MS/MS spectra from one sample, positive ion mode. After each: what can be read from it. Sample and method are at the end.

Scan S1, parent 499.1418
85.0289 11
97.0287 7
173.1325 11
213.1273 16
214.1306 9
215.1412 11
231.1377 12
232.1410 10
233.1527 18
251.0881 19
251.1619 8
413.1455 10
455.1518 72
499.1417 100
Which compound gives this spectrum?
C20H28NaO13+; most likely C20H28O13 as [M+Na]+. No structure assigned. Estimated probability 0.95. RT 208 s.
Peak assignments: 85.0289: C4H5O2+; 97.0287: C5H5O2+; 173.1325: C13H17+; 213.1273: C15H17O+; 215.1412: C13H20NaO+; 231.1377: C15H19O2+; 251.1619: C13H24NaO3+; 413.1455: C19H25O10+; 455.1518: C19H28NaO11+; 499.1417: C20H28NaO13+ precursor

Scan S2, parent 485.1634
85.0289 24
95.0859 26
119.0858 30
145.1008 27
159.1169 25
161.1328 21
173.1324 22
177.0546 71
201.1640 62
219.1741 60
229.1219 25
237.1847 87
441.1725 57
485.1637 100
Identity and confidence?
C20H30NaO12+; most likely C20H30O12 as [M+Na]+. No structure assigned. Estimated probability 0.91. RT 208 s.
Peak assignments: 85.0289: C4H5O2+; 95.0859: C7H11+; 119.0858: C9H11+; 145.1008: C11H13+; 159.1169: C12H15+; 161.1328: C12H17+; 173.1324: C13H17+; 177.0546: C10H9O3+; 201.1640: C15H21+; 219.1741: C15H23O+; 229.1219: C15H17O2+; 237.1847: C15H25O2+; 441.1725: C19H30NaO10+; 485.1637: C20H30NaO12+ precursor

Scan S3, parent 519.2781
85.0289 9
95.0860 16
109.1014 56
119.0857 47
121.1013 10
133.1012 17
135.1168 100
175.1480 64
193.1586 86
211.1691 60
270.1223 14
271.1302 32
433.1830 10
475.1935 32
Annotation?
C25H43O11+; most likely C25H42O11 as [M+H]+. No structure assigned. Likely class: Fatty Acyls. Estimated probability 0.93. RT 209 s.
Peak assignments: 85.0289: C4H5O2+; 95.0860: C7H11+; 109.1014: C8H13+; 119.0857: C9H11+; 121.1013: C9H13+; 133.1012: C10H13+; 135.1168: C10H15+; 175.1480: C13H19+; 193.1586: C13H21O+; 211.1691: C13H23O2+

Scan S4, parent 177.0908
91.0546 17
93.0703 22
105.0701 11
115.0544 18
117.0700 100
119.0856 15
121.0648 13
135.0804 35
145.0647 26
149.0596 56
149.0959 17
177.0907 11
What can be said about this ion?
The ion is C11H13O2+. Estimated probability 1.00. RT 209 s.
Peak assignments: 91.0546: C7H7+; 93.0703: C7H9+; 105.0701: C8H9+; 115.0544: C9H7+; 117.0700: C9H9+; 119.0856: C9H11+; 121.0648: C8H9O+; 135.0804: C9H11O+; 145.0647: C10H9O+; 149.0596: C9H9O2+; 149.0959: C10H13O+; 177.0907: C11H13O2+ precursor

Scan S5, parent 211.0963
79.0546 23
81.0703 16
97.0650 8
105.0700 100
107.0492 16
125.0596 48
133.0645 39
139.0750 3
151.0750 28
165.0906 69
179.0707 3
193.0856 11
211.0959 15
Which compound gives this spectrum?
The ion is C11H15O4+. Estimated probability 1.00. RT 209 s.
Peak assignments: 79.0546: C6H7+; 81.0703: C6H9+; 97.0650: C6H9O+; 105.0700: C8H9+; 107.0492: C7H7O+; 125.0596: C7H9O2+; 133.0645: C9H9O+; 151.0750: C9H11O2+; 165.0906: C10H13O2+; 193.0856: C11H13O3+; 211.0959: C11H15O4+ precursor
Possible structures for C11H14O4 [M+H]+ (probability): COC(=O)C1CC=CC2(C)COC(=O)C12, p=0.04; COC(=O)C1CC=CC2C(C)OC(=O)C12, p=0.03; COC(=O)C1COC(=O)C2=C(C)CCC21 (in silico), p=0.03; none of these, p=0.90

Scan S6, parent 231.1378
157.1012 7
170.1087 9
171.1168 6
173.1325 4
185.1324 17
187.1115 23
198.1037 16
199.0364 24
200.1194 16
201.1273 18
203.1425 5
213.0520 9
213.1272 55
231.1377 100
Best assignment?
The ion is C15H19O2+. Possibly formed in the source. Estimated probability 1.00. RT 210 s.
Peak assignments: 157.1012: C12H13+; 170.1087: C13H14+•; 171.1168: C13H15+; 173.1325: C13H17+; 185.1324: C14H17+; 187.1115: C13H15O+; 198.1037: C14H14O+•; 200.1194: C14H16O+•; 201.1273: C14H17O+; 203.1425: C14H19O+; 213.1272: C15H17O+; 231.1377: C15H19O2+ precursor

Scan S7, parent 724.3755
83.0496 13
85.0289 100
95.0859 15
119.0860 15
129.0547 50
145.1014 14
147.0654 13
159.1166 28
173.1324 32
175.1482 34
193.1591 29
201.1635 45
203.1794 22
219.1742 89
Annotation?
C33H58NO16+; most likely C33H54O16 as [M+NH4]+. No structure assigned. Likely class: Prenol lipids. Estimated probability 0.98. RT 210 s.
Peak assignments: 83.0496: C5H7O+; 85.0289: C4H5O2+; 95.0859: C7H11+; 119.0860: C9H11+; 129.0547: C6H9O3+; 145.1014: C11H13+; 147.0654: C6H11O4+; 159.1166: C12H15+; 173.1324: C13H17+; 175.1482: C13H19+; 193.1591: C13H21O+; 201.1635: C15H21+; 203.1794: C15H23+; 219.1742: C15H23O+
Possible structures for C33H54O16 [M+NH4]+ (probability): CC(C=CC1=C(C)CC(OC2OC(CO)C(O)C(O)C2O)CC1(C)C)=CCOC1OC(COC2OC(C)C(O)C(O)C2O)C(O)C(O)C1O, p=0.14; none of these, p=0.86

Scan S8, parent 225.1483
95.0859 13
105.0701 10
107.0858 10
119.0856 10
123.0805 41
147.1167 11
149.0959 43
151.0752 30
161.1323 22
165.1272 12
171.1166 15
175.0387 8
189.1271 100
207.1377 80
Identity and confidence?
C13H21O3+; most likely C13H20O3 as [M+H]+. No structure assigned. Estimated probability 0.96. RT 211 s.
Peak assignments: 95.0859: C7H11+; 105.0701: C8H9+; 107.0858: C8H11+; 119.0856: C9H11+; 123.0805: C8H11O+; 147.1167: C11H15+; 149.0959: C10H13O+; 151.0752: C9H11O2+; 161.1323: C12H17+; 165.1272: C11H17O+; 171.1166: C13H15+; 189.1271: C13H17O+; 207.1377: C13H19O2+

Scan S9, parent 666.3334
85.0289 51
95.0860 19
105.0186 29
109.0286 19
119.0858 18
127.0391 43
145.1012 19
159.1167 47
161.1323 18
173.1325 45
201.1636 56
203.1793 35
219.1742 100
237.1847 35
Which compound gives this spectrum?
C30H52NO15+; most likely C30H48O15 as [M+NH4]+. No structure assigned. Estimated probability 0.99. RT 213 s.
Peak assignments: 85.0289: C4H5O2+; 95.0860: C7H11+; 105.0186: C3H5O4+; 109.0286: C6H5O2+; 119.0858: C9H11+; 127.0391: C6H7O3+; 145.1012: C11H13+; 159.1167: C12H15+; 161.1323: C12H17+; 173.1325: C13H17+; 201.1636: C15H21+; 203.1793: C15H23+; 219.1742: C15H23O+; 237.1847: C15H25O2+

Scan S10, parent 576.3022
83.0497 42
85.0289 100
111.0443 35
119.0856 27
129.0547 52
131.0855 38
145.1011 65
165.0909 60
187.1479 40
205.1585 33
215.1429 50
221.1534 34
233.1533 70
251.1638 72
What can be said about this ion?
C27H46NO12+; most likely C27H42O12 as [M+NH4]+. No structure assigned. Estimated probability 0.98. RT 214 s.
Peak assignments: 83.0497: C5H7O+; 85.0289: C4H5O2+; 111.0443: C6H7O2+; 119.0856: C9H11+; 129.0547: C6H9O3+; 131.0855: C10H11+; 145.1011: C11H13+; 165.0909: C10H13O2+; 187.1479: C14H19+; 205.1585: C14H21O+; 215.1429: C15H19O+; 221.1534: C14H21O2+; 233.1533: C15H21O2+; 251.1638: C15H23O3+

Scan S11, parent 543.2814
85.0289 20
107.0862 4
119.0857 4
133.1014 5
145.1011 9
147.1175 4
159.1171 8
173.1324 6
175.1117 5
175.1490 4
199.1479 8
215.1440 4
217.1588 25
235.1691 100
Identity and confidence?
The ion is C27H43O11+. Likely class: Prenol lipids. Estimated probability 1.00. RT 214 s.
Peak assignments: 85.0289: C4H5O2+; 107.0862: C8H11+; 119.0857: C9H11+; 133.1014: C10H13+; 145.1011: C11H13+; 159.1171: C12H15+; 173.1324: C13H17+; 175.1117: C12H15O+; 199.1479: C15H19+; 215.1440: C15H19O+; 217.1588: C15H21O+; 235.1691: C15H23O2+

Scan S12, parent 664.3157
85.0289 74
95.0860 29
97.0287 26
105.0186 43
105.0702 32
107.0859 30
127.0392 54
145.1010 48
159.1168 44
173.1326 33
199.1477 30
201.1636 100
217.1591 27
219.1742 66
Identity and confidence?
C30H50NO15+; most likely C30H46O15 as [M+NH4]+. No structure assigned. Likely class: Prenol lipids. Estimated probability 0.96. RT 216 s.
Peak assignments: 85.0289: C4H5O2+; 95.0860: C7H11+; 97.0287: C5H5O2+; 105.0186: C3H5O4+; 105.0702: C8H9+; 107.0859: C8H11+; 127.0392: C6H7O3+; 145.1010: C11H13+; 159.1168: C12H15+; 173.1326: C13H17+; 199.1477: C15H19+; 201.1636: C15H21+; 217.1591: C15H21O+; 219.1742: C15H23O+

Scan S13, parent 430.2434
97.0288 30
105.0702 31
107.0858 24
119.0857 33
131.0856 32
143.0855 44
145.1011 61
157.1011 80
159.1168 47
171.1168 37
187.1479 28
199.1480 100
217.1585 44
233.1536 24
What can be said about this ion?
C21H36NO8+; most likely C21H32O8 as [M+NH4]+. No structure assigned. Likely class: Prenol lipids. Estimated probability 0.99. RT 218 s.
Peak assignments: 97.0288: C5H5O2+; 105.0702: C8H9+; 107.0858: C8H11+; 119.0857: C9H11+; 131.0856: C10H11+; 143.0855: C11H11+; 145.1011: C11H13+; 157.1011: C12H13+; 159.1168: C12H15+; 171.1168: C13H15+; 187.1479: C14H19+; 199.1480: C15H19+; 217.1585: C15H21O+; 233.1536: C15H21O2+

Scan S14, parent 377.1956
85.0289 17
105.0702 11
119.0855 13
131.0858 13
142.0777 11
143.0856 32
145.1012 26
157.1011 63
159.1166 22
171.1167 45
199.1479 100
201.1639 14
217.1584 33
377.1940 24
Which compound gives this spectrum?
The ion is C21H29O6+. Estimated probability 1.00. RT 218 s.
Peak assignments: 85.0289: C4H5O2+; 105.0702: C8H9+; 119.0855: C9H11+; 131.0858: C10H11+; 142.0777: C11H10+•; 143.0856: C11H11+; 145.1012: C11H13+; 157.1011: C12H13+; 159.1166: C12H15+; 171.1167: C13H15+; 199.1479: C15H19+; 201.1639: C15H21+; 217.1584: C15H21O+; 377.1940: C21H29O6+ precursor

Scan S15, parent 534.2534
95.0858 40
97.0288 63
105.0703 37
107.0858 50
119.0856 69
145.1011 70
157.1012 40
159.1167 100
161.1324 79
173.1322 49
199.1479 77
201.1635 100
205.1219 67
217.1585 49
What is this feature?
C24H40NO12+; most likely C24H36O12 as [M+NH4]+. No structure assigned. Likely class: Prenol lipids. Estimated probability 0.97. RT 220 s.
Peak assignments: 95.0858: C7H11+; 97.0288: C5H5O2+; 105.0703: C8H9+; 107.0858: C8H11+; 119.0856: C9H11+; 145.1011: C11H13+; 157.1012: C12H13+; 159.1167: C12H15+; 161.1324: C12H17+; 173.1322: C13H17+; 199.1479: C15H19+; 201.1635: C15H21+; 205.1219: C13H17O2+; 217.1585: C15H21O+

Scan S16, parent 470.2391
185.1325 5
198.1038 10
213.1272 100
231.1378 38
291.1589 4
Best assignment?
C23H36NO9+; most likely C23H32O9 as [M+NH4]+. No structure assigned. Estimated probability 0.94. RT 224 s.
Peak assignments: 185.1325: C14H17+; 198.1038: C14H14O+•; 213.1272: C15H17O+; 231.1378: C15H19O2+; 291.1589: C17H23O4+

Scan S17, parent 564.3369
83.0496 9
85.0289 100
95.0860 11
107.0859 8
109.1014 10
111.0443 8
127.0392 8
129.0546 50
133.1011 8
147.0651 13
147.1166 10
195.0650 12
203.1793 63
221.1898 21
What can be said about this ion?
C27H50NO11+; most likely C27H46O11 as [M+NH4]+. No structure assigned. Estimated probability 0.99. RT 225 s.
Peak assignments: 83.0496: C5H7O+; 85.0289: C4H5O2+; 95.0860: C7H11+; 107.0859: C8H11+; 109.1014: C8H13+; 111.0443: C6H7O2+; 127.0392: C6H7O3+; 129.0546: C6H9O3+; 133.1011: C10H13+; 147.0651: C6H11O4+; 147.1166: C11H15+; 195.0650: C10H11O4+; 203.1793: C15H23+; 221.1898: C15H25O+

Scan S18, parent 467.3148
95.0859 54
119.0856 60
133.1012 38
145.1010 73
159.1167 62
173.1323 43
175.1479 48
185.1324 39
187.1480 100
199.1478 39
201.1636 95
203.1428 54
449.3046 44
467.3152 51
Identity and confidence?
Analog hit: Asiatic Acid | CC1CCC2(C(=O)O)CCC3(C)C(=CCC4C5(C)CC(O)C(O)C(C)(CO)C5CCC43C)C2C1C | [M+H-H2O]+ | delta -4.0313 | -H4. 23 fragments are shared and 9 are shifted. Ion formula C30H43O4+. The link is tentative. RT 226 s.
Peak assignments: 95.0859: C7H11+; 119.0856: C9H11+; 133.1012: C10H13+; 145.1010: C11H13+; 159.1167: C12H15+; 173.1323: C13H17+; 175.1479: C13H19+; 185.1324: C14H17+; 187.1480: C14H19+; 199.1478: C15H19+; 201.1636: C15H21+; 449.3046: C30H41O3+; 467.3152: C30H43O4+ precursor

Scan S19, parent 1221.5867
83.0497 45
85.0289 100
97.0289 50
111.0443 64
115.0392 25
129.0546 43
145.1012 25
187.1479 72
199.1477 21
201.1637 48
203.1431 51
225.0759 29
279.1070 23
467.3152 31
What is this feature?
The ion is C58H93O27+. Likely class: Prenol lipids. Estimated probability 0.99. RT 226 s.
Peak assignments: 83.0497: C5H7O+; 85.0289: C4H5O2+; 97.0289: C5H5O2+; 111.0443: C6H7O2+; 115.0392: C5H7O3+; 129.0546: C6H9O3+; 145.1012: C11H13+; 187.1479: C14H19+; 199.1477: C15H19+; 201.1637: C15H21+; 203.1431: C14H19O+; 225.0759: C11H13O5+; 279.1070: C11H19O8+; 467.3152: C30H43O4+

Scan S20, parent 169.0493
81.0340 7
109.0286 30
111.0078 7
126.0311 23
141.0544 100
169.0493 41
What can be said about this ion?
C8H9O4+; most likely C8H8O4 as [M+H]+. No structure assigned. Estimated probability 0.84. RT 227 s.
Peak assignments: 81.0340: C5H5O+; 109.0286: C6H5O2+; 111.0078: C5H3O3+; 126.0311: C6H6O3+•; 141.0544: C7H9O3+; 169.0493: C8H9O4+ precursor
Possible structures for C8H8O4 [M+H]+ (probability): 2,6-Dimethoxyquinone, COC1=CC(=O)C=C(OC)C1=O, p=0.30; 2,5-Dimethoxy-1,4-benzoquinone, COC1=CC(=O)C(OC)=CC1=O, p=0.17; 4,5-dimethoxycyclohexa-3,5-diene-1,2-dione, COC1=CC(=O)C(=O)C=C1OC, p=0.09; 3,5-dimethoxycyclohexa-3,5-diene-1,2-dione, COC1=CC(=O)C(=O)C(OC)=C1, p=0.05; none of these, p=0.39

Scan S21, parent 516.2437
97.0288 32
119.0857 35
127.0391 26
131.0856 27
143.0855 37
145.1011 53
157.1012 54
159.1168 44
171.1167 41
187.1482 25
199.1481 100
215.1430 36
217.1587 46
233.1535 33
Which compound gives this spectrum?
C24H38NO11+; most likely C24H34O11 as [M+NH4]+. No structure assigned. Likely class: Prenol lipids. Estimated probability 0.99. RT 228 s.
Peak assignments: 97.0288: C5H5O2+; 119.0857: C9H11+; 127.0391: C6H7O3+; 131.0856: C10H11+; 143.0855: C11H11+; 145.1011: C11H13+; 157.1012: C12H13+; 159.1168: C12H15+; 171.1167: C13H15+; 187.1482: C14H19+; 199.1481: C15H19+; 215.1430: C15H19O+; 217.1587: C15H21O+; 233.1535: C15H21O2+

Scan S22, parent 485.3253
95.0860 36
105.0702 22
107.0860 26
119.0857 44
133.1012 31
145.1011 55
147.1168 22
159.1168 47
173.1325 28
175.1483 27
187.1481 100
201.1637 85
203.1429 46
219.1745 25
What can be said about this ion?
The ion is C30H45O5+. Likely class: Prenol lipids. Estimated probability 1.00. RT 228 s.
Peak assignments: 95.0860: C7H11+; 105.0702: C8H9+; 107.0860: C8H11+; 119.0857: C9H11+; 133.1012: C10H13+; 145.1011: C11H13+; 147.1168: C11H15+; 159.1168: C12H15+; 173.1325: C13H17+; 175.1483: C13H19+; 187.1481: C14H19+; 201.1637: C15H21+; 203.1429: C14H19O+; 219.1745: C15H23O+

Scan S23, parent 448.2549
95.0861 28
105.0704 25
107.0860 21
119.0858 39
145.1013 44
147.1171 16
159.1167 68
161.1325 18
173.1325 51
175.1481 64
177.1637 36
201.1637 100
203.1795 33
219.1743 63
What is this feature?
C21H38NO9+; most likely C21H34O9 as [M+NH4]+. No structure assigned. Estimated probability 0.98. RT 228 s.
Peak assignments: 95.0861: C7H11+; 105.0704: C8H9+; 107.0860: C8H11+; 119.0858: C9H11+; 145.1013: C11H13+; 147.1171: C11H15+; 159.1167: C12H15+; 161.1325: C12H17+; 173.1325: C13H17+; 175.1481: C13H19+; 177.1637: C13H21+; 201.1637: C15H21+; 203.1795: C15H23+; 219.1743: C15H23O+

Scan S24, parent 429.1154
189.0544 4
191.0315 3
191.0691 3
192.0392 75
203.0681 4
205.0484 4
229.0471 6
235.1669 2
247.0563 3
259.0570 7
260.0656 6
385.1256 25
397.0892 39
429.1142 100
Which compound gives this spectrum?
C20H22NaO9+; most likely C20H22O9 as [M+Na]+. No structure assigned. Estimated probability 0.92. RT 229 s.
Peak assignments: 189.0544: C11H9O3+; 191.0315: C8H8NaO4+; 192.0392: C8H9NaO4+•; 203.0681: C10H12NaO3+; 229.0471: C11H10NaO4+; 259.0570: C12H12NaO5+; 385.1256: C19H22NaO7+; 397.0892: C19H18NaO8+; 429.1142: C20H22NaO9+ precursor

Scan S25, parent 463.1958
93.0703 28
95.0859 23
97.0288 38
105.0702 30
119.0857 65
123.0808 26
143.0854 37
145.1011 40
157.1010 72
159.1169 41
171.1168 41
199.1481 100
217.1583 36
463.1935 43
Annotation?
The ion is C24H31O9+. Another ion of the same compound would help confirm this. Estimated probability 0.95. RT 229 s.
Peak assignments: 93.0703: C7H9+; 95.0859: C7H11+; 97.0288: C5H5O2+; 105.0702: C8H9+; 119.0857: C9H11+; 123.0808: C8H11O+; 143.0854: C11H11+; 145.1011: C11H13+; 157.1010: C12H13+; 159.1169: C12H15+; 171.1168: C13H15+; 199.1481: C15H19+; 217.1583: C15H21O+; 463.1935: C24H31O9+ precursor

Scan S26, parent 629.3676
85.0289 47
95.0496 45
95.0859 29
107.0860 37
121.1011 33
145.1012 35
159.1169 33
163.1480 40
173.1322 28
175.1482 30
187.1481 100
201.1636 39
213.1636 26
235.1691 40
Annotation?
Level 4: C36H53O9+. RT 231 s.
Peak assignments: 85.0289: C4H5O2+; 95.0496: C6H7O+; 95.0859: C7H11+; 107.0860: C8H11+; 121.1011: C9H13+; 145.1012: C11H13+; 159.1169: C12H15+; 163.1480: C12H19+; 173.1322: C13H17+; 175.1482: C13H19+; 187.1481: C14H19+; 201.1636: C15H21+; 213.1636: C16H21+; 235.1691: C15H23O2+

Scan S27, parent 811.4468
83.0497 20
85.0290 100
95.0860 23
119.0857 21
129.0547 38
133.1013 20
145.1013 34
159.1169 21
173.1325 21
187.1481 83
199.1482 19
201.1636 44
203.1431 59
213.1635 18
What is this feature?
C42H67O15+; most likely C42H66O15 as [M+H]+. No structure assigned. Likely class: Prenol lipids. Estimated probability 0.89. RT 231 s.
Peak assignments: 83.0497: C5H7O+; 85.0290: C4H5O2+; 95.0860: C7H11+; 119.0857: C9H11+; 129.0547: C6H9O3+; 133.1013: C10H13+; 145.1013: C11H13+; 159.1169: C12H15+; 173.1325: C13H17+; 187.1481: C14H19+; 199.1482: C15H19+; 201.1636: C15H21+; 203.1431: C14H19O+; 213.1635: C16H21+

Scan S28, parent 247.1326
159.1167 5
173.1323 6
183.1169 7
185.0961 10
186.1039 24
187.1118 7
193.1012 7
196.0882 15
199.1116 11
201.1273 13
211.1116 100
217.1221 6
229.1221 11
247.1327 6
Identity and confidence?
The ion is C15H19O3+. Estimated probability 1.00. RT 231 s.
Peak assignments: 159.1167: C12H15+; 173.1323: C13H17+; 183.1169: C14H15+; 185.0961: C13H13O+; 186.1039: C13H14O+•; 187.1118: C13H15O+; 193.1012: C15H13+; 196.0882: C14H12O+•; 199.1116: C14H15O+; 201.1273: C14H17O+; 211.1116: C15H15O+; 217.1221: C14H17O2+; 229.1221: C15H17O2+; 247.1327: C15H19O3+ precursor

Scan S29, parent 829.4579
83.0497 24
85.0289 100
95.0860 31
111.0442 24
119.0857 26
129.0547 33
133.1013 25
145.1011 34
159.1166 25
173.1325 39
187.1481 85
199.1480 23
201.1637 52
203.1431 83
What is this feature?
C42H69O16+; most likely C42H68O16 as [M+H]+. No structure assigned. Likely class: Prenol lipids. Estimated probability 0.99. RT 232 s.
Peak assignments: 83.0497: C5H7O+; 85.0289: C4H5O2+; 95.0860: C7H11+; 111.0442: C6H7O2+; 119.0857: C9H11+; 129.0547: C6H9O3+; 133.1013: C10H13+; 145.1011: C11H13+; 159.1166: C12H15+; 173.1325: C13H17+; 187.1481: C14H19+; 199.1480: C15H19+; 201.1637: C15H21+; 203.1431: C14H19O+

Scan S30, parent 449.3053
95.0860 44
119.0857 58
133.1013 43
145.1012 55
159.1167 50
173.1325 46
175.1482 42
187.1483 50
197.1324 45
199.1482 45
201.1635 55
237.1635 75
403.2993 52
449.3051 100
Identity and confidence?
The ion is C30H41O3+. Likely class: Prenol lipids. Estimated probability 1.00. RT 232 s.
Peak assignments: 95.0860: C7H11+; 119.0857: C9H11+; 133.1013: C10H13+; 145.1012: C11H13+; 159.1167: C12H15+; 173.1325: C13H17+; 175.1482: C13H19+; 187.1483: C14H19+; 197.1324: C15H17+; 199.1482: C15H19+; 201.1635: C15H21+; 237.1635: C18H21+; 403.2993: C29H39O+; 449.3051: C30H41O3+ precursor

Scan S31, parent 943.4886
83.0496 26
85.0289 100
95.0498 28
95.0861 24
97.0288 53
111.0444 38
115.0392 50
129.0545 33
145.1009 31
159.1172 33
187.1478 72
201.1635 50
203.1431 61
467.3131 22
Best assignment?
The ion is C47H75O19+. Likely class: Prenol lipids. Estimated probability 0.99. RT 232 s.
Peak assignments: 83.0496: C5H7O+; 85.0289: C4H5O2+; 95.0498: C6H7O+; 95.0861: C7H11+; 97.0288: C5H5O2+; 111.0444: C6H7O2+; 115.0392: C5H7O3+; 129.0545: C6H9O3+; 145.1009: C11H13+; 159.1172: C12H15+; 187.1478: C14H19+; 201.1635: C15H21+; 203.1431: C14H19O+

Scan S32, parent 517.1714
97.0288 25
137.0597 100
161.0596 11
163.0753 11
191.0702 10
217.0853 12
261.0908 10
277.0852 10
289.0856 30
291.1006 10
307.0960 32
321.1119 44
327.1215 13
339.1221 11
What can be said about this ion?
The ion is C26H29O11+. Estimated probability 0.94. RT 233 s.
Peak assignments: 97.0288: C5H5O2+; 137.0597: C8H9O2+; 161.0596: C10H9O2+; 163.0753: C10H11O2+; 191.0702: C11H11O3+; 217.0853: C13H13O3+; 261.0908: C18H13O2+; 289.0856: C19H13O3+; 307.0960: C19H15O4+; 321.1119: C20H17O4+; 339.1221: C20H19O5+

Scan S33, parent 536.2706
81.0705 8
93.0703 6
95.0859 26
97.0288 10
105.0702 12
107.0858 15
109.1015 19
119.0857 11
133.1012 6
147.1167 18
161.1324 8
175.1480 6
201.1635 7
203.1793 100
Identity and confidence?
C24H42NO12+; most likely C24H38O12 as [M+NH4]+. No structure assigned. Estimated probability 0.92. RT 234 s.
Peak assignments: 81.0705: C6H9+; 93.0703: C7H9+; 95.0859: C7H11+; 97.0288: C5H5O2+; 105.0702: C8H9+; 107.0858: C8H11+; 109.1015: C8H13+; 119.0857: C9H11+; 133.1012: C10H13+; 147.1167: C11H15+; 161.1324: C12H17+; 175.1480: C13H19+; 201.1635: C15H21+; 203.1793: C15H23+

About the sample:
Source: Stachytarpheta cayennensis
Acquired on: Q Exactive
Preparation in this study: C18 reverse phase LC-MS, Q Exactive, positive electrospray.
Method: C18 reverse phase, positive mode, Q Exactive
Latitude and longitude as deposited: 21.62 N, 158.02 W
Extract: methanol-water (4:1)
Material: plant
Study: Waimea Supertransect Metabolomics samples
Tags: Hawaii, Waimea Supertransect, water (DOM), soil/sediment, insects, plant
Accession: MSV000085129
